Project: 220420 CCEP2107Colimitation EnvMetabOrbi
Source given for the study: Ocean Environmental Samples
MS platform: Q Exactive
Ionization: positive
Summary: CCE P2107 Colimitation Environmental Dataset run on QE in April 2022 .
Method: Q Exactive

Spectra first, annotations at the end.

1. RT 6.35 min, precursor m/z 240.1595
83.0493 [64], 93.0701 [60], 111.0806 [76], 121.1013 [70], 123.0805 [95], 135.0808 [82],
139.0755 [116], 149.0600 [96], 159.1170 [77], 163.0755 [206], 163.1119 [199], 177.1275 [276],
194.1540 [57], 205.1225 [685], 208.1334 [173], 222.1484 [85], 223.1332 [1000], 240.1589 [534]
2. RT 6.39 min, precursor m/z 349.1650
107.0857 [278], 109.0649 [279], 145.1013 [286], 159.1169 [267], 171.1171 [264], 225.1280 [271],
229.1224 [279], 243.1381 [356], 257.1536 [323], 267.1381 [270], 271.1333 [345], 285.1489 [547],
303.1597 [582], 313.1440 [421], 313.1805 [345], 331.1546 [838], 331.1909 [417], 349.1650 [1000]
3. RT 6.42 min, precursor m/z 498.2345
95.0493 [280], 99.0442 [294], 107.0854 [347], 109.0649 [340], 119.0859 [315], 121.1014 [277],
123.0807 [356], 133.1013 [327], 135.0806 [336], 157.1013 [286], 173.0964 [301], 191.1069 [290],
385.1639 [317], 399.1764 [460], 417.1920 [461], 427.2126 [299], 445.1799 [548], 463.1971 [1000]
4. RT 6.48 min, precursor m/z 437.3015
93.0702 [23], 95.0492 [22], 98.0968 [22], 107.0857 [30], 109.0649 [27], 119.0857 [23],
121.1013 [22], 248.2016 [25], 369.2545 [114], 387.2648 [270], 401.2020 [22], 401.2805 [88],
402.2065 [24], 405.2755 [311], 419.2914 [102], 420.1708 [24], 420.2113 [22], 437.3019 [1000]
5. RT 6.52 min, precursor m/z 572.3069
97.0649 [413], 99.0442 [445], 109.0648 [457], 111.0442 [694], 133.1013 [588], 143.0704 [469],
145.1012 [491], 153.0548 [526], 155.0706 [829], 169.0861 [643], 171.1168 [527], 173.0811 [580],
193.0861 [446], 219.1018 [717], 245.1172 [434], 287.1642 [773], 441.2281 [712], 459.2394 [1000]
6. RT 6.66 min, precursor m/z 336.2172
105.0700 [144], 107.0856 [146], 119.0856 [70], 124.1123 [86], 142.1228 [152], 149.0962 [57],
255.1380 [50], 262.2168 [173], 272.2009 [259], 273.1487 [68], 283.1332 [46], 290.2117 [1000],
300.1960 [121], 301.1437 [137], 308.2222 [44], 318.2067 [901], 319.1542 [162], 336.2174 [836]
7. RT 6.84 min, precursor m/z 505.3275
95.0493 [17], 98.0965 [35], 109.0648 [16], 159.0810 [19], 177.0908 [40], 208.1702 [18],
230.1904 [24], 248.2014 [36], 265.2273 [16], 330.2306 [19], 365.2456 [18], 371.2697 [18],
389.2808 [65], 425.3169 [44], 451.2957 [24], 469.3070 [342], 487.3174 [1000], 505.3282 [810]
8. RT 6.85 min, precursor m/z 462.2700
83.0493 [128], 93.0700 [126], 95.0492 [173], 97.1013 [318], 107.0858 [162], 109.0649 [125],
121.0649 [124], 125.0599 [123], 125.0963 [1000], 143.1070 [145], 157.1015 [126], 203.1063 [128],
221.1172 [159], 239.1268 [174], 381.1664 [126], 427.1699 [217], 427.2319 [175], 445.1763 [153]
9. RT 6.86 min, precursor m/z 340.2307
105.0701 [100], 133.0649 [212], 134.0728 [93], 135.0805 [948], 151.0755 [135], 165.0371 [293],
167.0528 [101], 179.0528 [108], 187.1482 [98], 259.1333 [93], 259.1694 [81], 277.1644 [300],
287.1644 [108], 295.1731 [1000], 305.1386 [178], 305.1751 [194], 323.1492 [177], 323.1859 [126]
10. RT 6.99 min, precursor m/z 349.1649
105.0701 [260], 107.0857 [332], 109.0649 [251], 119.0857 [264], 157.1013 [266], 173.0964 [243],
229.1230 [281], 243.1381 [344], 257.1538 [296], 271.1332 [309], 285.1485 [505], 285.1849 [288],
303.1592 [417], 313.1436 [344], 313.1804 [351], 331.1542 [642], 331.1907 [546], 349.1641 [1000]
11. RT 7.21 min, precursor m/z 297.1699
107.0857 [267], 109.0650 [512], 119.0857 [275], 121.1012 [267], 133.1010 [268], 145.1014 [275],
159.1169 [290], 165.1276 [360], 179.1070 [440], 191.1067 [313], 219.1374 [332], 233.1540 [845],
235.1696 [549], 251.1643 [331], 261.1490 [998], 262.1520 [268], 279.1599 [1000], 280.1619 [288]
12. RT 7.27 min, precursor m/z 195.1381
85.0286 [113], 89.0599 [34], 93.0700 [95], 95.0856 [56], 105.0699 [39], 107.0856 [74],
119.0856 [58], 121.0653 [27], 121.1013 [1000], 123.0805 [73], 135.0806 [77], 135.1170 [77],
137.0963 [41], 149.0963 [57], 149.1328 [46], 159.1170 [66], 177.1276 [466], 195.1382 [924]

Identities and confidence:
1 (240.1595): Composition C13H22NO3+; not identified further.
2 (349.1650): Composition C19H25O6+; not identified further. Estimated probability 1.00.
3 (498.2345): Composition C24H36NO10+; not identified further. Estimated probability 1.00.
4 (437.3015): Likely formula C24H40N2O5 ([M+H]+, ion C24H41N2O5+).
5 (572.3069): Composition C28H46NO11+; not identified further. Estimated probability 0.92.
6 (336.2172): Composition C19H30NO4+; not identified further. Estimated probability 1.00.
7 (505.3275): Composition C28H45N2O6+; not identified further.
8 (462.2700): Likely formula C22H36O9 ([M+NH4]+, ion C22H40NO9+). Estimated probability 0.97.
9 (340.2307): Composition C19H34NO2S+; not identified further.
10 (349.1649): Composition C19H25O6+; not identified further.
11 (297.1699): Composition C16H25O5+; not identified further.
12 (195.1381): Composition C12H19O2+; not identified further.
